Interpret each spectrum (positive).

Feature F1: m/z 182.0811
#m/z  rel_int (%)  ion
77.0405  3
91.0545  98  C7H7+ benzyl/tropylium
92.0589  5
95.0498  49  C6H7O+
96.0528  3
103.0551  3  C8H7+
105.0451  16
107.0487  25  C7H7O+ hydroxybenzyl
108.0495  3
109.0662  6
117.0559  4
118.0635  5
119.0490  86  C8H7O+
120.0516  8
121.0607  3
123.0439  64  C7H7O2+
124.0466  2
136.0755  100  C8H10NO+ tyrosine immonium
137.0787  7
147.0450  10  C9H7O2+
Interpretation: Level 2: Tyrosine | C9H11NO3 | [M+H]+ | NC(Cc1ccc(O)cc1)C(=O)O. Retention 0.4 min.

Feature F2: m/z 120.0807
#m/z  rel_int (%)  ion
77.0394  25  C6H5+
91.0546  44  C7H7+
92.0569  5
93.0693  3
95.0495  30
102.0468  8
103.0541  100  C8H7+
104.0576  10
105.0446  72
106.0481  8
118.0657  13
120.0805  16  C8H10N+ (precursor)
Interpretation: Composition C8H10N+; not identified further. Estimated probability 1.00. Retention 0.5 min.

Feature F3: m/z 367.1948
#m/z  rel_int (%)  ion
86.0952  4
110.0693  19  C3H9N3Na+
116.0686  4
120.0806  10  C8H10N+
129.1031  4  C6H13N2O+
138.0168  14  C4H5NNaO3+
147.0735  4
155.0421  82
156.0442  5
166.0630  6
176.0373  6
178.0546  7
186.0245  4
196.0650  9
204.0301  6
207.1453  13
222.0435  12
234.1607  4  C13H20N3O+
235.1190  8
240.0542  30
251.1518  4
252.1666  6  C11H23N3NaO2+
253.1512  17
262.1911  11
268.1275  8
278.1837  100  C13H25N3NaO2+
279.1852  19
350.1670  83  C15H25N3NaO5+
351.1705  20
352.1764  4
354.1690  5
367.1945  96  C15H28N4NaO5+ (precursor)
Interpretation: C15H28N4NaO5+; most likely C15H28N4O5 as [M+Na]+. No structure assigned. Class: Polypeptides. Estimated probability 0.97. Retention 0.5 min.

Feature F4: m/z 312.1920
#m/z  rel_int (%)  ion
70.0663  22
98.0606  5  C5H8NO+
116.0719  22
123.0418  5
129.1016  4  C6H13N2O+
136.0756  5  C8H10NO+
149.0605  6  C9H9O2+
168.0552  3
169.1343  16  C9H17N2O+
197.1307  5
213.1238  100  C10H17N2O3+
214.1244  8
Interpretation: [M+H]+ of C15H25N3O4: Val-pro-pro, CC(C)C(N)C(=O)N1CCCC1C(=O)N1CCCC1C(=O)O, or an isomer much like it. Class: Polypeptides. Estimated probability 0.98. Retention 0.6 min.
Structure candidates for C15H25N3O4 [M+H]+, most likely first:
- Val-pro-pro, CC(C)C(N)C(=O)N1CCCC1C(=O)N1CCCC1C(=O)O: 0.98
- none of these: 0.02

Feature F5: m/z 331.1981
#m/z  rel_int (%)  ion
84.0446  15  C4H6NO+
86.0967  56  C5H12N+
87.1005  3
90.0562  14
101.0712  6  C4H9N2O+
105.0334  3
120.0803  5  C8H10N+
129.0676  3
129.1007  6
130.0487  3
131.1175  27  C6H15N2O+
142.1227  3
149.0601  16  C9H9O2+
152.1047  3
154.0934  3
155.0808  24  C7H11N2O2+
156.0624  5
156.1417  2
166.0863  10  C9H12NO2+
169.1337  3
183.0759  5  C8H11N2O3+
187.1445  15  C9H19N2O2+
197.1274  2
200.1035  100  C8H14N3O3+
201.0860  74  C8H13N2O4+
202.0902  5
208.0958  11  C11H14NO3+
218.1130  14  C8H16N3O4+
225.1235  10  C11H17N2O3+
242.1498  4  C11H20N3O3+
Interpretation: C14H27N4O5+; most likely C14H26N4O5 as [M+H]+. No structure assigned. Estimated probability 0.98. Retention 0.6 min.
Structure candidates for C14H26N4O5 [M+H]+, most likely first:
- Leu-Gln-Ala, CC(C)CC(N)C(=O)NC(CCC(N)=O)C(=O)NC(C)C(=O)O: 0.06
- Ile-Gln-Ala, CCC(C)C(N)C(=O)NC(CCC(N)=O)C(=O)NC(C)C(=O)O: 0.05
- none of these: 0.89

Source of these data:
Source given for the study: food metagenome
Acquired on: maXis
Extract: ethanol-water
Material: food
Method: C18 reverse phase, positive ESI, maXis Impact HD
Study: GFOP - Food - Plate1-26;28
